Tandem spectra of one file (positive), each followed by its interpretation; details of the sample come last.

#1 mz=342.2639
below 5%: 77.006,163.148 [C12H19+]
5-30%: 60.081 [C3H10N+],81.070 [C6H9+],95.085 [C7H11+],97.101 [C7H13+],181.159 [C12H21O+],283.190 [C16H27O4+ loss of C3H9N]
above 30% of base peak: 85.028 [C4H5O2+],342.264 [C19H36NO4+ (precursor)]
Assignment: Lipid: CAR 12:1 (C19H35NO4, [M+H]+). Retention 4.8 min.

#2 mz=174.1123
5-30%: 89.964,100.076 [C5H10NO+ loss of C3H6O2],113.964,128.070 [C6H10NO2+ loss of C2H6O],132.969
above 30% of base peak: 86.096 [C5H12N+ loss of C3H4O3],128.107 [C7H14NO+ loss of CH2O2],146.060,156.102 [C8H14NO2+ loss of H2O],174.113 [C8H16NO3+ (precursor)]
Assignment: Ion C8H16NO3+, likely [M+H]+ of C8H15NO3; structure open. Retention 4.9 min.
Structure candidates for C8H15NO3 [M+H]+, most likely first: N-acetyl-l-leucine, CC(=O)NC(CC(C)C)C(=O)O (12%); N-Acetyl-allo-isoleucine, CCC(C)C(NC(C)=O)C(=O)O (4%); N-acetyl-d-norleucine, CCCCC(NC(C)=O)C(=O)O (4%); other (80%)

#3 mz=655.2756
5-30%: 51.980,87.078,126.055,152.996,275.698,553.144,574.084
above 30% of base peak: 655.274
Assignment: No annotation. Retention 4.9 min.

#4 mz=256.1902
5-30%: 55.055 [C4H7+],69.070 [C5H9+],83.086 [C6H11+],97.101 [C7H13+],125.096 [C8H13O+],177.029,210.185 [C13H24NO+ loss of CH2O2],256.190 [C14H26NO3+ (precursor)]
above 30% of base peak: 86.096 [C5H12N+],132.102 [C6H14NO2+]
Assignment: Ion C14H26NO3+, likely [M+H]+ of C14H25NO3; structure open. Retention 4.9 min.

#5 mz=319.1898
5-30%: 93.070 [C7H9+],125.096 [C8H13O+],149.096 [C10H13O+],177.091 [C11H13O2+],189.091 [C12H13O2+],203.107 [C13H15O2+],283.169 [C19H23O2+ loss of 2 H2O],301.179 [C19H25O3+ loss of H2O],319.190 [C19H27O4+ (precursor)]
above 30% of base peak: 165.091 [C10H13O2+]
Assignment: The ion is C19H27O4+. Retention 4.9 min.

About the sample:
Sample origin: Homo sapiens
MS platform: Q Exactive
Clinical group: no diabetes, overweight
Method: C18 RP-UHPLC, positive mode, Q Exactive
Material: urine
Data set: IIN - Seed Urine Data
Keywords: Urine, Diabetes, Human
Repository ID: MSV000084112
